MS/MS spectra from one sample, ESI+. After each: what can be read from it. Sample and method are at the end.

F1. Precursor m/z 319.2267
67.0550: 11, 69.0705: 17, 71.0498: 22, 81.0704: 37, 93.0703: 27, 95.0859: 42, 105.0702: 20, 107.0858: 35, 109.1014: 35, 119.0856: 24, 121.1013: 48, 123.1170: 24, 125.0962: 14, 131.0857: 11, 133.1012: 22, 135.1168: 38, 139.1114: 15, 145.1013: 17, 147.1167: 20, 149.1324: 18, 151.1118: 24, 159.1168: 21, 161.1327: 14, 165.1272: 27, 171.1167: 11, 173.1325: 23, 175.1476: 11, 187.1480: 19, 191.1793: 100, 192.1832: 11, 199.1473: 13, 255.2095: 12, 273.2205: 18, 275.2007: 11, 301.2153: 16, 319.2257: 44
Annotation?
Ion formula C20H31O3+; adduct and structure open. Elutes at 7.8 min.

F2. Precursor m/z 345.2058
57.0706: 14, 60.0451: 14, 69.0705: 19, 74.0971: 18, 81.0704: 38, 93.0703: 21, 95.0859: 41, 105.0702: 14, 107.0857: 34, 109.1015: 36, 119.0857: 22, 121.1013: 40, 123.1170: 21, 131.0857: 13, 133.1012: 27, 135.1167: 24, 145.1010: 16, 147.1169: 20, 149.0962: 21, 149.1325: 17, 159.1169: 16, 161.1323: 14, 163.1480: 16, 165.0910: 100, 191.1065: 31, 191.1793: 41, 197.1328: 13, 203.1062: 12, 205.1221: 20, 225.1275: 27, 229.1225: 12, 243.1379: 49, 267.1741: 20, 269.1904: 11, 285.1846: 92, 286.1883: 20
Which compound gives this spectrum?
C21H29O4+; most likely C21H28O4 as [M+H]+. No structure assigned. Elutes at 9.4 min.

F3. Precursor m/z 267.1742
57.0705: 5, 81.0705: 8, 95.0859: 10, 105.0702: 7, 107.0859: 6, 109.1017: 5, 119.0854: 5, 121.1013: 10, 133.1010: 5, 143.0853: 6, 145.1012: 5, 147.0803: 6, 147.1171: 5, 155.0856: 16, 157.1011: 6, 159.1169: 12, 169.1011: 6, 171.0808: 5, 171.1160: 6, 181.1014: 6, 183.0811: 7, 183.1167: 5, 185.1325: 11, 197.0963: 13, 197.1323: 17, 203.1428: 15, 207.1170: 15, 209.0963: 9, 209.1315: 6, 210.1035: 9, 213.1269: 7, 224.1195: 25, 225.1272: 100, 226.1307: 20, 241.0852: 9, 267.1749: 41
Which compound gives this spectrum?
Ion formula C19H23O+; adduct and structure open. Elutes at 7.6 min.

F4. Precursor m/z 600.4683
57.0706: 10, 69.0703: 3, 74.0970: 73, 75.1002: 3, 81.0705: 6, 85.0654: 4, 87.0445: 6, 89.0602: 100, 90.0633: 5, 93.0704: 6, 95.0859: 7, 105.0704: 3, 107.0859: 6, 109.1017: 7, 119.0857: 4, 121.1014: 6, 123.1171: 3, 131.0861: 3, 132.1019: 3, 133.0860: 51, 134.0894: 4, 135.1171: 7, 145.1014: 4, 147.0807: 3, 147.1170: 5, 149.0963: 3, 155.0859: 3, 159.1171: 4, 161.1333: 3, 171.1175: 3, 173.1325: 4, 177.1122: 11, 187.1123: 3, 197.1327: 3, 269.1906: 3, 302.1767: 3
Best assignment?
Ion formula C30H66NO10+; adduct and structure open. Class: Organooxygen compounds. Elutes at 9.5 min.

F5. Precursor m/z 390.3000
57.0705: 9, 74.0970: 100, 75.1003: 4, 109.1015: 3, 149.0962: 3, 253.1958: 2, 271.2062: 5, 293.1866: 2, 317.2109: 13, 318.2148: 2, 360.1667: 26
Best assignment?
Ion formula C24H40NO3+; adduct and structure open. Elutes at 8.3 min.

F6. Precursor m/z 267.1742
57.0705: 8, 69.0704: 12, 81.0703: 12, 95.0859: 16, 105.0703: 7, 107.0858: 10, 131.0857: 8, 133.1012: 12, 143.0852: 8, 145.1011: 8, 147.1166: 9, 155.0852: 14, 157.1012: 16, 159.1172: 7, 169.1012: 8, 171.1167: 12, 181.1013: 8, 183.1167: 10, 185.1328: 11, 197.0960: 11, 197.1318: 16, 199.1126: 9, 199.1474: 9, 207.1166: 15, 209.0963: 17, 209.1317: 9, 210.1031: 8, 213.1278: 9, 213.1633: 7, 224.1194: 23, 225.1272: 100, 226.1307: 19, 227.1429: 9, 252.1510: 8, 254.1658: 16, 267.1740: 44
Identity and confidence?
Ion formula C19H23O+; adduct and structure open. Elutes at 8.2 min.

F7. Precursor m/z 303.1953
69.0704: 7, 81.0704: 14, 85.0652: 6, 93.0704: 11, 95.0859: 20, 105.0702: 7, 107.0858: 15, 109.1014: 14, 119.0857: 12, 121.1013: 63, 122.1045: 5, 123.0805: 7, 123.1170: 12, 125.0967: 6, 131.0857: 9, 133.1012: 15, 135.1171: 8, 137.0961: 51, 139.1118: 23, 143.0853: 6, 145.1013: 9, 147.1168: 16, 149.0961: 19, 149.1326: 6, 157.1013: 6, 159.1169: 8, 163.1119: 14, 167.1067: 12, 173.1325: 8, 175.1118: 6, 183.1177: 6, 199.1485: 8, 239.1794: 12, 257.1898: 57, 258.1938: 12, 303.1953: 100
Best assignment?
C19H27O3+; most likely C19H26O3 as [M+H]+. No structure assigned. Class: Prenol lipids. Elutes at 7.8 min.
Possible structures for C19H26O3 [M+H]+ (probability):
- CC1(C(=O)O)CCCC2(C)C3=CCC4CC3(CCC12)CC4=O (14%)
- CC12CCCC3(COC1=O)C1CCC4CC1(CCC23)CC4=O (10%)
- CC12CCCC3(OC1=O)C2CCC12CC(=O)C(CCC13C)C2 (5%)
- none of these (71%)

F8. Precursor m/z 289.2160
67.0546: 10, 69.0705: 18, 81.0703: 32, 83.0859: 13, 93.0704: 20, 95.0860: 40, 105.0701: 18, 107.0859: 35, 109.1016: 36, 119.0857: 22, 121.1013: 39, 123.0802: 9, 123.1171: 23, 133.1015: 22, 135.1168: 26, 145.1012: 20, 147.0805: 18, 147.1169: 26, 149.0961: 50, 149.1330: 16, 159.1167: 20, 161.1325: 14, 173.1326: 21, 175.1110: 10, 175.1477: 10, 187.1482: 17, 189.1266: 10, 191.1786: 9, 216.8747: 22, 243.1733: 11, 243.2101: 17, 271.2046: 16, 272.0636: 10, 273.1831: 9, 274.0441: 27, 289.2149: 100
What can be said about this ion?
Ion formula C19H29O2+; adduct and structure open. Elutes at 7.7 min.

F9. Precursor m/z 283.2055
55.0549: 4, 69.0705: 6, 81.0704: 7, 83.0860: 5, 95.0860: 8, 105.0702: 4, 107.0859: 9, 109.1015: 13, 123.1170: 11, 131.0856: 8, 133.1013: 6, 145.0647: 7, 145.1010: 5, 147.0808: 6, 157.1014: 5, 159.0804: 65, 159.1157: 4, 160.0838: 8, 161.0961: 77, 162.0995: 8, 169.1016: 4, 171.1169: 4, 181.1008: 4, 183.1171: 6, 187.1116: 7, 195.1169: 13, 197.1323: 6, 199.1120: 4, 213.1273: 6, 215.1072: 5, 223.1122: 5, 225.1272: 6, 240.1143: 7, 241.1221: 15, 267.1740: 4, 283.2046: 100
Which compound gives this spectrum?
Ion formula C20H27O+; adduct and structure open. Elutes at 8.9 min.

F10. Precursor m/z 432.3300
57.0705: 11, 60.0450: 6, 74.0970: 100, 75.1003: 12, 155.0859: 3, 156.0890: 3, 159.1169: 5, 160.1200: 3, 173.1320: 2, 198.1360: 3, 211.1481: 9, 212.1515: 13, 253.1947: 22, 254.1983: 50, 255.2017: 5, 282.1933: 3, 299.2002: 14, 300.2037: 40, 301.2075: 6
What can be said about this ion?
No annotation. Elutes at 8.0 min.

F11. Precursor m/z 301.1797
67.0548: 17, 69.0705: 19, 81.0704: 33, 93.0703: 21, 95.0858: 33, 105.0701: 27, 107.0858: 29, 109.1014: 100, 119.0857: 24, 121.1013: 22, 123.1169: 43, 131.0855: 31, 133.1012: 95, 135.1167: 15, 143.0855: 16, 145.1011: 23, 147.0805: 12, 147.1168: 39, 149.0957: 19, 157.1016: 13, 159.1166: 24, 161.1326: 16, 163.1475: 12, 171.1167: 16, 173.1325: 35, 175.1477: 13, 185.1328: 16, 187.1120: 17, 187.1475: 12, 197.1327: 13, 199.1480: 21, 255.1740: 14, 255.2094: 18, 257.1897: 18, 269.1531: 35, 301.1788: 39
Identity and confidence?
Ion formula C19H25O3+; adduct and structure open. Elutes at 7.8 min.

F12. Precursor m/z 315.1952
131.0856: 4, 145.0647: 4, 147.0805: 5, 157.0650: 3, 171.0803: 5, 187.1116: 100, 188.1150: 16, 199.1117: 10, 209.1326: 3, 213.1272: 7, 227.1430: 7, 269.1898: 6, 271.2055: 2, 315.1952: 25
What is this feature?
[M+H]+, C20H26O3, CC(C)c1ccc2c(c1)C(=O)CC1C(C)(C(=O)O)CCCC21C, 1,4a-dimethyl-9-oxo-7-propan-2-yl-3,4,10,10a-tetrahydro-2H-phenanthrene-1-carboxylic acid [level 2]. Belongs to Lipids and lipid-like molecules > Prenol lipids. Elutes at 8.8 min.

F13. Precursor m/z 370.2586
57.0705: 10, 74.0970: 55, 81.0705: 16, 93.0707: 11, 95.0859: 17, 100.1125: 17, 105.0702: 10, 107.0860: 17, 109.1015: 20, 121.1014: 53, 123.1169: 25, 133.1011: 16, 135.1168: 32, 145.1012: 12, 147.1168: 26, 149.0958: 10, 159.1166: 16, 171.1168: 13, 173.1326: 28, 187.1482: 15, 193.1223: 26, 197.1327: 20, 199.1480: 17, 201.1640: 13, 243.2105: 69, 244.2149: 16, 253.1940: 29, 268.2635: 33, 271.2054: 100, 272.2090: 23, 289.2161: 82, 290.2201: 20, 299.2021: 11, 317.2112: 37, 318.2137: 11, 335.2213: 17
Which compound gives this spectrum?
Ion formula C20H36NO5+; adduct and structure open. Elutes at 7.9 min.

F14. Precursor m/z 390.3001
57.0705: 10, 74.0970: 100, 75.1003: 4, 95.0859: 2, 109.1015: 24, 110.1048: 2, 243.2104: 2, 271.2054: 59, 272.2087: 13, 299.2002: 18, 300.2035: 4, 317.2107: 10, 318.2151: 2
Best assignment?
Ion formula C24H40NO3+; adduct and structure open. Class: Prenol lipids. Elutes at 8.9 min.

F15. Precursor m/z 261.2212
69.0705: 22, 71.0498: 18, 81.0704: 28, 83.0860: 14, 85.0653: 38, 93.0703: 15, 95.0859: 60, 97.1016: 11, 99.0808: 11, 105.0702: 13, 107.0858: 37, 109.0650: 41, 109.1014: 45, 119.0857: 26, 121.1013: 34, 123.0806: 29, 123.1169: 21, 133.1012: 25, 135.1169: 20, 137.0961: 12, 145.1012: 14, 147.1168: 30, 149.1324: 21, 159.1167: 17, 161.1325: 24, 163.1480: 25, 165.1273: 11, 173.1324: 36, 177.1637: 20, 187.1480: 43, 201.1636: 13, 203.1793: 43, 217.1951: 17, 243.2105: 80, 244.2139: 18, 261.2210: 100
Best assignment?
Ion formula C18H29O+; adduct and structure open. Elutes at 8.2 min.

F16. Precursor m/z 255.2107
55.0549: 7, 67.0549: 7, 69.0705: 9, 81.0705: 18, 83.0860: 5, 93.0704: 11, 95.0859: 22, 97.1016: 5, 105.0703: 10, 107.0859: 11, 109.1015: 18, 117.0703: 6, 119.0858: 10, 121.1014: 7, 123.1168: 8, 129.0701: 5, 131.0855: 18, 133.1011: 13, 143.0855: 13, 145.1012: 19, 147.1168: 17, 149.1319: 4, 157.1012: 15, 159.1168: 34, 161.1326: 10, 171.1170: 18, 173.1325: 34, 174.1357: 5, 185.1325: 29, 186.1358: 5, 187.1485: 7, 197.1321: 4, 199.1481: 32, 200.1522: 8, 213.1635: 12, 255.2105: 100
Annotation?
Ion formula C19H27+; adduct and structure open. Elutes at 8.6 min.

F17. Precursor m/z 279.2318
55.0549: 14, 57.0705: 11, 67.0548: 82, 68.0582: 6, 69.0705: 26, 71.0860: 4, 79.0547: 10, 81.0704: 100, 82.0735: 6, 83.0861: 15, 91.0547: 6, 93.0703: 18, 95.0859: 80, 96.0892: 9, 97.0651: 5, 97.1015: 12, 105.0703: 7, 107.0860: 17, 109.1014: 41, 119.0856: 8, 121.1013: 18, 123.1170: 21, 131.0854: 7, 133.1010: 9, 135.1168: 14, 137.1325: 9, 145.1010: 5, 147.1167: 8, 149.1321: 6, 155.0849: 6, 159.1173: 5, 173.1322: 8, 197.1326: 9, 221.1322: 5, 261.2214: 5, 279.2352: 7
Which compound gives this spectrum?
Ion formula C18H31O2+; adduct and structure open. Class: Fatty Acyls. Elutes at 9.1 min.

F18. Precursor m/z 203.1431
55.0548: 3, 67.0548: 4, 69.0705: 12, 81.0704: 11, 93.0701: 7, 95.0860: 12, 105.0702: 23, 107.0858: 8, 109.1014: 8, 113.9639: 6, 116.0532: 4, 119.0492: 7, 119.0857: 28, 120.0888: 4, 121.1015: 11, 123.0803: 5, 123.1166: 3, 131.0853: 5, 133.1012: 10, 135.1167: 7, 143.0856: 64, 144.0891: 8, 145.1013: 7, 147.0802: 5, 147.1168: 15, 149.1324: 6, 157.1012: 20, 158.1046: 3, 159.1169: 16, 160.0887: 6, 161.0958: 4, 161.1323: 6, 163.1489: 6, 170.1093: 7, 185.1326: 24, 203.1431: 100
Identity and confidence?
Ion formula C14H19O+; adduct and structure open. Elutes at 8.7 min.
Possible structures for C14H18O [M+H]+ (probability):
- 10-nor-calamenen-10-one, Cc1ccc2c(c1)C(C(C)C)CCC2=O (10%)
- none of these (90%)

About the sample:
Source given for the study: environmental samples
Mass spectrometer: Q Exactive HF
Preparation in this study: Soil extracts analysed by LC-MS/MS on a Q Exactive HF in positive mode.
Material: forest soil
Setting: forest
Method: positive mode LC-MS/MS, Q Exactive HF
Dataset: Tuebingen Forest Soil Meta-Metabolome
Keywords: Soil, Meta-Metabolome
